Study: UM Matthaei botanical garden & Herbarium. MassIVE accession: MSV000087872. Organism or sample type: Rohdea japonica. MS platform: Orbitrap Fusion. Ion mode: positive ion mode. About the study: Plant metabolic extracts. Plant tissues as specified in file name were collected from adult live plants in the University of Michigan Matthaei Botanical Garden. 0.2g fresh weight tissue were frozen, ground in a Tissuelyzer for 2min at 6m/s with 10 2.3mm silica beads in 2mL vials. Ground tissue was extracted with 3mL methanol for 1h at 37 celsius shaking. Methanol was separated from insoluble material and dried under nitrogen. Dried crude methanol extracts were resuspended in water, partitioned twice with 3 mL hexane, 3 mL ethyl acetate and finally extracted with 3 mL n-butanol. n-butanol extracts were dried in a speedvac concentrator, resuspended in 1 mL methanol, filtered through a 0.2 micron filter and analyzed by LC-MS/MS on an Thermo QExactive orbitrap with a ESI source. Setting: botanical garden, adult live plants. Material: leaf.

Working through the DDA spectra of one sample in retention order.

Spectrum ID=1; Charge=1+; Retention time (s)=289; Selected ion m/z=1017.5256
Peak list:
271.206 = 100% = C19H27O+
85.029 = 61% = C4H5O2+
253.195 = 49% = C19H25+
129.055 = 31% = C6H9O3+
289.216 = 24% = C19H29O2+
71.050 = 23% = C4H7O+
417.263 = 14% = C25H37O5+
413.305 = 14% = C27H41O3+
395.294 = 12% = C27H39O2+
147.117 = 10% = C11H15+
97.029 = 10% = C5H5O2+
163.060 = 10% = C6H11O5+
435.274 = 10% = C25H39O6+
147.065 = 9% = C6H11O4+
855.472 = 9% = C44H71O16+
165.091 = 8% = C10H13O2+
113.060 = 7% = C6H9O2+
111.044 = 6% = C6H7O2+
127.039 = 6% = C6H7O3+
145.049 = 6% = C6H9O4+
115.039 = 6% = C5H7O3+
225.075 = 5% = C11H13O5+
255.211 = 5% = C19H27+
269.190 = 5% = C19H25O+
377.285 = 5% = C27H37O+
83.050 = 4% = C5H7O+
431.316 = 4% = C27H43O4+
273.221 = 4% = C19H29O+
283.241 = 4%
73.029 = 4% = C3H5O2+
147.080 = 4%
279.108 = 3%
117.055 = 3%
239.091 = 3%
171.065 = 3%
143.086 = 3%
Call: The ion is C50H81O21+. (p = 1.00)

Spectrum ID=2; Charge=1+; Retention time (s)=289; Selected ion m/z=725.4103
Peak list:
271.206 = 100% = C19H27O+
253.195 = 38% = C19H25+
289.216 = 38% = C19H29O2+
563.358 = 18% = C32H51O8+
85.029 = 15% = C4H5O2+
421.258 = 11% = C24H37O6+
273.221 = 9% = C19H29O+
113.060 = 8% = C6H9O2+
395.294 = 8% = C27H39O2+
165.091 = 7% = C10H13O2+
147.117 = 7% = C11H15+
431.316 = 7% = C27H43O4+
97.029 = 6% = C5H5O2+
73.029 = 6% = C3H5O2+
145.050 = 6% = C6H9O4+
127.039 = 6% = C6H7O3+
413.304 = 5%
377.284 = 5% = C27H37O+
123.081 = 5% = C8H11O+
255.210 = 5% = C19H27+
283.242 = 5% = C21H31+
145.101 = 4% = C11H13+
143.085 = 4% = C11H11+
115.039 = 4% = C5H7O3+
403.248 = 4% = C24H35O5+
385.238 = 4% = C24H33O4+
95.086 = 3%
69.034 = 3%
243.210 = 3%
269.190 = 3%
159.117 = 3%
725.408 = 3% = C38H61O13+ (precursor)
147.080 = 2%
161.132 = 2%
57.034 = 2%
71.050 = 2%
Call: The ion is C38H61O13+. (p = 0.99)

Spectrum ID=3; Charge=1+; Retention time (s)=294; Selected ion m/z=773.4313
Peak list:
287.200 = 100% = C19H27O2+
269.190 = 34% = C19H25O+
431.316 = 22% = C27H43O4+
449.326 = 20% = C27H45O5+
85.029 = 17% = C4H5O2+
251.179 = 16% = C19H23+
115.076 = 13% = C6H11O2+
611.379 = 9% = C33H55O10+
167.107 = 9% = C10H15O2+
145.050 = 8% = C6H9O4+
69.071 = 7% = C5H9+
413.305 = 7% = C27H41O3+
127.039 = 7% = C6H7O3+
317.247 = 6% = C21H33O2+
299.237 = 5% = C21H31O+
109.065 = 4% = C7H9O+
97.029 = 4% = C5H5O2+
289.216 = 4% = C19H29O2+
271.206 = 4%
281.226 = 4%
305.211 = 4%
395.295 = 4%
97.065 = 3%
145.101 = 3%
465.322 = 3%
147.117 = 2%
121.101 = 2%
69.034 = 2%
241.194 = 2%
253.195 = 2%
127.112 = 2%
173.133 = 2%
255.211 = 2%
161.133 = 2%
593.370 = 2%
109.029 = 2%
Call: C39H65O15+; most likely C39H64O15 as [M+H]+. No structure assigned. (p = 0.96).
Possible structures for C39H64O15 [M+H]+ (probability): 18% CC(CCC1(O)OC2CC3C4CC(=O)C5CC(OC6OC(CO)C(O)C(O)C6O)CCC5(C)C4CCC3(C)C2C1C)COC1OC(CO)C(O)C(O)C1O; 82% none of these

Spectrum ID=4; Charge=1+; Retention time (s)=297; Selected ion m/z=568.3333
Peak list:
320.279 = 100% = C17H38NO4+
568.333 = 62% = C26H50NO12+ (precursor)
302.269 = 37% = C17H36NO3+
284.258 = 15% = C17H34NO2+
127.039 = 10% = C6H7O3+
362.290 = 8% = C19H40NO5+
85.029 = 8% = C4H5O2+
550.322 = 5% = C26H48NO11+ (loss of H2O)
109.029 = 4% = C6H5O2+
524.343 = 4%
266.247 = 3%
145.049 = 3%
344.280 = 3%
60.045 = 3%
532.310 = 3%
231.049 = 3%
514.303 = 3%
97.029 = 2%
105.019 = 2%
159.029 = 2%
69.034 = 2%
99.045 = 2%
81.034 = 1%
72.045 = 1%
506.334 = 1%
248.237 = 1%
410.290 = 1%
95.086 = 1%
326.270 = 1%
470.310 = 1%
482.332 = 1%
Call: C26H50NO12+; most likely C26H49NO12 as [M+H]+. No structure assigned. (p = 0.98)

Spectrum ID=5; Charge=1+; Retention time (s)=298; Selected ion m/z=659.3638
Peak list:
479.300 = 100% = C27H43O7+
497.311 = 64% = C27H45O8+
319.190 = 51% = C19H27O4+
301.180 = 27% = C19H25O3+
283.169 = 26% = C19H23O2+
421.259 = 25% = C24H37O6+
265.159 = 18% = C19H21O+
461.289 = 13% = C27H41O6+
85.029 = 6% = C4H5O2+
443.279 = 6%
337.201 = 5% = C19H29O5+
145.101 = 4% = C11H13+
147.116 = 4%
237.165 = 4%
145.050 = 3%
425.270 = 3%
463.306 = 3%
331.225 = 3%
191.070 = 3%
113.060 = 3%
85.065 = 3%
247.148 = 2%
143.106 = 2%
97.029 = 2%
313.217 = 2%
127.039 = 2%
502.542 = 2%
69.034 = 2%
461.731 = 1%
135.117 = 1%
112.870 = 1%
69.002 = 1%
137.060 = 1%
Call: C33H55O13+; most likely C33H54O13 as [M+H]+. No structure assigned. Class: Steroids and steroid derivatives. (p = 0.91)

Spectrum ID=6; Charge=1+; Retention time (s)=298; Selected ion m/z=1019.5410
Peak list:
271.206 = 100% = C19H27O+
85.029 = 55% = C4H5O2+
253.195 = 44% = C19H25+
129.055 = 30% = C6H9O3+
289.216 = 27%
71.050 = 20% = C4H7O+
857.488 = 18% = C44H73O16+
415.320 = 16% = C27H43O3+
417.263 = 13%
435.274 = 11%
167.107 = 10% = C10H15O2+
147.117 = 10% = C11H15+
397.310 = 10% = C27H41O2+
163.060 = 10% = C6H11O5+
109.065 = 9% = C7H9O+
147.065 = 9% = C6H11O4+
97.029 = 9% = C5H5O2+
115.076 = 8% = C6H11O2+
111.044 = 7% = C6H7O2+
283.243 = 6% = C21H31+
272.209 = 6%
433.331 = 6%
225.076 = 5%
1019.541 = 5% = C50H83O21+ (precursor)
145.050 = 5% = C6H9O4+
127.039 = 5% = C6H7O3+
269.190 = 5%
301.252 = 5%
115.039 = 5% = C5H7O3+
83.050 = 4% = C5H7O+
255.210 = 4%
399.253 = 3%
73.029 = 3% = C3H5O2+
379.297 = 3%
279.107 = 3%
239.090 = 3%
Call: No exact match. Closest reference: Protodioscin, CC(CCC1(O)OC2CC3C4CC=C5CC(OC6OC(CO)C(OC7OC(C)C(O)C(O)C7O)C(O)C6OC6OC(C)C(O)C(O)C6O)CCC5(C)C4CCC3(C)C2C1C)COC1OC(CO)C(O)C(O)C1O ([M+H-H2O]+ 1031.5421), shifted by -12.0000 (-C). 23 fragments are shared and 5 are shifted. Ion formula C50H83O21+. The formula is firmer than the structure.

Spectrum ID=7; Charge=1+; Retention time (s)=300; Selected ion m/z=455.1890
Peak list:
455.188 = 100% = C20H32NaO10+ (precursor)
293.136 = 27% = C14H22NaO5+
203.052 = 11% = C6H12NaO6+
231.135 = 3% = C13H20NaO2+
275.124 = 2%
293.169 = 1%
65.907 = 1%
Call: C20H32NaO10+; most likely C20H32O10 as [M+Na]+. No structure assigned. (p = 0.99)

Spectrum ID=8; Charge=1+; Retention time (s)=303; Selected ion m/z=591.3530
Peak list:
269.190 = 100% = C19H25O+
411.289 = 48% = C27H39O3+
429.300 = 44% = C27H41O4+
251.179 = 27% = C19H23+
353.247 = 14% = C24H33O2+
121.065 = 9% = C8H9O+
393.278 = 8% = C27H37O2+
85.029 = 7% = C4H5O2+
173.133 = 6% = C13H17+
155.085 = 5% = C12H11+
173.096 = 4%
113.060 = 3%
287.201 = 3%
143.107 = 2%
145.050 = 2%
85.065 = 2%
281.227 = 2%
187.148 = 2%
145.102 = 2%
149.132 = 2%
127.039 = 2%
159.117 = 2%
97.029 = 2%
157.102 = 2%
253.195 = 1%
147.117 = 1%
375.268 = 1%
143.086 = 1%
171.117 = 1%
109.065 = 1%
95.086 = 1%
573.342 = 1%
115.076 = 1%
395.294 = 1%
271.205 = 1%
Call: The ion is C33H51O9+. (p = 1.00)

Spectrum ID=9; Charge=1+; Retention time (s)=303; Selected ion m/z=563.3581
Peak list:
271.206 = 100% = C19H27O+
563.357 = 84% = C32H51O8+ (precursor)
253.195 = 48% = C19H25+
289.216 = 24% = C19H29O2+
421.259 = 10% = C24H37O6+
147.117 = 9% = C11H15+
113.060 = 8% = C6H9O2+
73.029 = 7% = C3H5O2+
143.086 = 6% = C11H11+
145.101 = 5% = C11H13+
243.212 = 4%
385.236 = 4%
403.246 = 4%
173.132 = 3%
283.242 = 3%
159.117 = 3%
115.039 = 3%
171.117 = 3%
269.190 = 3%
395.293 = 3%
95.050 = 2%
57.034 = 2%
157.102 = 2%
121.101 = 2%
413.304 = 2%
135.117 = 2%
251.180 = 2%
85.065 = 2%
97.029 = 2%
95.086 = 2%
201.163 = 2%
211.148 = 2%
107.086 = 2%
161.132 = 2%
67.055 = 2%
343.226 = 1%
Call: C32H51O8+; most likely C32H50O8 as [M+H]+. No structure assigned. (p = 0.95).
Possible structures for C32H50O8 [M+H]+ (probability): 19% C=C1CCC2(OC1)OC1CC3C4CCC5CC(O)CC(OC6OCC(O)C(O)C6O)C5(C)C4CCC3(C)C1C2C; 5% C=C1CCC2(OC1)OC1CC3C4CCC5CC(OC6OCC(O)C(O)C6O)CC(O)C5(C)C4CCC3(C)C1C2C (in silico); 76% none of these

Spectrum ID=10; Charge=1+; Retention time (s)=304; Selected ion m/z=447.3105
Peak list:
287.201 = 100% = C19H27O2+
447.310 = 83% = C27H43O5+ (precursor)
269.190 = 50% = C19H25O+
429.300 = 42% = C27H41O4+ (loss of H2O)
271.206 = 24% = C19H27O+
251.179 = 21%
145.101 = 13% = C11H13+
371.258 = 8% = C24H35O3+ (loss of C3H8O2)
411.291 = 7%
253.195 = 7% = C19H25+
393.279 = 6% = C27H37O2+ (loss of 3 H2O)
113.060 = 6% = C6H9O2+
215.179 = 5% = C16H23+
111.044 = 4% = C6H7O2+
147.117 = 4% = C11H15+
199.148 = 4% = C15H19+
81.070 = 4% = C6H9+
123.080 = 4%
85.065 = 4%
121.101 = 3%
105.070 = 3%
305.212 = 3%
281.227 = 3%
159.117 = 3%
233.190 = 3%
95.086 = 3%
201.164 = 3%
163.112 = 3%
107.086 = 3%
171.117 = 3%
161.132 = 3%
181.122 = 2%
197.132 = 2%
187.148 = 2%
95.049 = 2%
131.085 = 2%
Call: The ion is C27H43O5+. Class: Steroids and steroid derivatives. (p = 1.00)

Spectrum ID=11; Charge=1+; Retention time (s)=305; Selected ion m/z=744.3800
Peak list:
373.237 = 100% = C23H33O4+
355.227 = 76% = C23H31O3+
337.216 = 56% = C23H29O2+
85.029 = 15% = C4H5O2+
163.060 = 15% = C6H11O5+
433.258 = 14% = C25H37O6+
241.071 = 13% = C11H13O6+
115.039 = 13% = C5H7O3+
145.050 = 12% = C6H9O4+
97.029 = 10% = C5H5O2+
167.070 = 10% = C9H11O3+
127.039 = 10% = C6H7O3+
73.029 = 7% = C3H5O2+
69.034 = 6% = C4H5O+
660.877 = 5%
291.209 = 4%
215.178 = 4%
81.034 = 4%
594.418 = 4%
247.169 = 3%
199.817 = 3%
369.458 = 3%
334.089 = 3%
Call: C36H58NO15+; most likely C36H54O15 as [M+NH4]+. No structure assigned. (p = 0.99).
Possible structures for C36H54O15 [M+NH4]+ (probability): 8% CC(=O)OC1CC2(O)C3CCC4CC(OC5OC(COC6OCC(O)C(O)C6O)C(O)C(O)C5O)CCC4(C)C3CCC2(C)C1C1=CC(=O)OC1 (in silico); 7% CC(=O)OC1CC2(O)C3CCC4CC(OC5OC(CO)C(OC6OCC(O)C(O)C6O)C(O)C5O)CCC4(C)C3CCC2(C)C1C1=CC(=O)OC1 (in silico); 85% none of these

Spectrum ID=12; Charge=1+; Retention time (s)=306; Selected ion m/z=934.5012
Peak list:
575.358 = 100% = C33H51O8+
253.195 = 21% = C19H25+
271.206 = 11% = C19H27O+
433.258 = 8% = C25H37O6+
85.029 = 4% = C4H5O2+
145.050 = 3%
157.101 = 3%
113.060 = 2%
127.039 = 2%
593.368 = 2%
557.346 = 1%
147.117 = 1%
377.283 = 1%
107.086 = 1%
109.102 = 1%
395.295 = 1%
Call: C45H76NO19+; most likely C45H72O19 as [M+NH4]+. No structure assigned. Class: Steroids and steroid derivatives. (p = 0.96)

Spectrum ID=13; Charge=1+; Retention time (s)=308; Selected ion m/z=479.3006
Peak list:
319.190 = 100% = C19H27O4+
461.290 = 31% = C27H41O6+ (loss of H2O)
479.299 = 15% = C27H43O7+ (precursor)
301.180 = 12% = C19H25O3+
443.279 = 10% = C27H39O5+ (loss of 2 H2O)
403.247 = 7% = C24H35O5+ (loss of C3H8O2)
113.060 = 5% = C6H9O2+
283.169 = 5%
85.065 = 4% = C5H9O+
425.268 = 4% = C27H37O4+ (loss of 3 H2O)
331.226 = 3%
285.185 = 3%
237.164 = 2%
143.107 = 2%
81.071 = 2%
265.159 = 2%
95.086 = 2%
461.355 = 2%
313.216 = 2%
135.117 = 2%
149.133 = 1%
263.165 = 1%
131.070 = 1%
147.117 = 1%
385.240 = 1%
321.049 = 1%
295.205 = 1%
435.199 = 1%
279.040 = 1%
109.101 = 1%
119.086 = 1%
161.133 = 1%
255.175 = 1%
407.263 = 1%
145.102 = 1%
95.050 = 1%
Call: The ion is C27H43O7+. (p = 1.00)

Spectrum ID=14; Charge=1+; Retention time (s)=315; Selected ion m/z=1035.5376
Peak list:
449.326 = 100% = C27H45O5+
431.315 = 99% = C27H43O4+
271.205 = 73% = C19H27O+
289.216 = 56% = C19H29O2+
413.305 = 46% = C27H41O3+
85.029 = 36% = C4H5O2+
253.195 = 34% = C19H25+
873.482 = 25% = C44H73O17+
129.055 = 22% = C6H9O3+
563.357 = 15%
395.294 = 14% = C27H39O2+
581.370 = 14% = C32H53O9+
577.373 = 11% = C33H53O8+
111.044 = 10% = C6H7O2+
855.474 = 10% = C44H71O16+
147.065 = 9% = C6H11O4+
373.273 = 9% = C24H37O3+
595.380 = 8%
435.275 = 8% = C25H39O6+
225.076 = 7% = C11H13O5+
239.090 = 7%
97.029 = 7% = C5H5O2+
147.117 = 6% = C11H15+
143.107 = 6% = C8H15O2+
575.355 = 6%
727.425 = 6% = C38H63O13+
709.414 = 5% = C38H61O12+
417.263 = 5%
113.060 = 5% = C6H9O2+
163.060 = 5% = C6H11O5+
115.039 = 5% = C5H7O3+
593.366 = 4%
83.050 = 4%
293.123 = 4%
283.243 = 3%
421.262 = 3%
Call: The ion is C50H83O22+. (p = 1.00)

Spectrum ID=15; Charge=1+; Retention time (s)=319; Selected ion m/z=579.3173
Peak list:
355.227 = 100% = C23H31O3+
337.216 = 95% = C23H29O2+
85.029 = 91% = C4H5O2+
71.050 = 47% = C4H7O+
373.237 = 45% = C23H33O4+
129.055 = 44% = C6H9O3+
147.065 = 8% = C6H11O4+
319.206 = 7%
215.179 = 7% = C16H23+
83.050 = 6% = C5H7O+
227.107 = 6% = C15H15O2+
309.221 = 6% = C22H29O+
519.294 = 6% = C29H43O8+ (loss of C2H4O2)
75.045 = 6% = C3H7O2+
229.122 = 6% = C15H17O2+
57.034 = 6% = C3H5O+
291.210 = 6% = C22H27+
161.132 = 5% = C12H17+
165.055 = 5% = C9H9O3+
501.285 = 5% = C29H41O7+ (loss of C2H6O3)
147.117 = 5% = C11H15+
255.138 = 4% = C17H19O2+
253.195 = 4% = C19H25+
159.118 = 4%
111.044 = 4%
199.148 = 3%
145.101 = 3%
241.121 = 3%
231.174 = 3%
133.102 = 3%
135.117 = 3%
153.055 = 3%
149.133 = 3%
109.101 = 3%
277.194 = 3%
247.133 = 3%
Call: C31H47O10+; most likely C31H46O10 as [M+H]+. No structure assigned. Class: Steroids and steroid derivatives. (p = 0.93)

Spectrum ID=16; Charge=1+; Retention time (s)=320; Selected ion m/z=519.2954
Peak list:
85.029 = 100% = C4H5O2+
355.227 = 95% = C23H31O3+
337.216 = 88% = C23H29O2+
71.050 = 59% = C4H7O+
129.055 = 44% = C6H9O3+
373.237 = 33% = C23H33O4+
229.122 = 8% = C15H17O2+
147.065 = 7% = C6H11O4+
227.107 = 7% = C15H15O2+
319.205 = 7%
57.034 = 7% = C3H5O+
519.297 = 6% = C29H43O8+ (precursor)
161.132 = 6% = C12H17+
501.283 = 5%
291.210 = 5%
75.045 = 5% = C3H7O2+
255.138 = 5% = C17H19O2+
147.117 = 4% = C11H15+
83.049 = 4% = C5H7O+
241.122 = 4% = C16H17O2+
159.117 = 4%
253.195 = 4%
111.044 = 4%
145.101 = 4%
309.221 = 4%
133.101 = 4%
247.133 = 3%
149.132 = 3%
87.045 = 3%
107.086 = 3%
163.112 = 2%
95.086 = 2%
243.138 = 2%
277.195 = 2%
121.101 = 2%
211.147 = 2%
Call: The ion is C29H43O8+. (p = 1.00)

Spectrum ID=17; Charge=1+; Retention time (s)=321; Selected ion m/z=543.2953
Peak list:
111.044 = 100% = C6H7O2+
83.050 = 92% = C5H7O+
337.216 = 48% = C23H29O2+
355.227 = 17% = C23H31O3+
55.055 = 6% = C4H7+
373.236 = 5%
129.055 = 4% = C6H9O3+
161.132 = 4%
229.123 = 3%
159.117 = 3%
397.237 = 3%
255.137 = 3%
356.231 = 3%
502.289 = 2%
291.210 = 2%
227.107 = 2%
133.101 = 2%
309.222 = 2%
319.205 = 2%
338.220 = 2%
147.117 = 2%
145.101 = 1%
135.116 = 1%
415.248 = 1%
157.101 = 1%
109.101 = 1%
213.164 = 1%
107.086 = 1%
281.154 = 1%
203.107 = 1%
119.086 = 1%
Call: The ion is C31H43O8+. (p = 0.94)

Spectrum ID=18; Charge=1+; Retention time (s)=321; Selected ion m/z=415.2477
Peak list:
337.216 = 100% = C23H29O2+ (loss of C2H6O3)
355.227 = 38% = C23H31O3+ (loss of C2H4O2)
356.230 = 35%
338.219 = 28%
109.029 = 24% = C6H5O2+
374.241 = 21%
145.101 = 21% = C11H13+
159.117 = 13% = C12H15+
133.101 = 10% = C10H13+
147.117 = 10% = C11H15+
373.236 = 9% = C23H33O4+ (loss of C2H2O)
319.207 = 9% = C23H27O+ (loss of C2H8O4)
291.210 = 8% = C22H27+
229.123 = 7% = C15H17O2+
161.133 = 7% = C12H17+
309.220 = 7%
255.138 = 6% = C17H19O2+
81.071 = 6% = C6H9+
415.248 = 6% = C25H35O5+ (precursor)
185.132 = 6% = C14H17+
227.107 = 6% = C15H15O2+
107.086 = 5% = C8H11+
117.070 = 5% = C9H9+
131.086 = 5% = C10H11+
105.070 = 5% = C8H9+
397.238 = 5% = C25H33O4+ (loss of H2O)
199.149 = 5% = C15H19+
163.111 = 5% = C11H15O+
157.101 = 5% = C12H13+
119.086 = 5% = C9H11+
213.164 = 4% = C16H21+
135.117 = 4% = C10H15+
241.123 = 4% = C16H17O2+
109.102 = 4% = C8H13+
95.086 = 4% = C7H11+
121.101 = 4%
Call: C25H35O5+; most likely C25H34O5 as [M+H]+. No structure assigned. (p = 0.93)
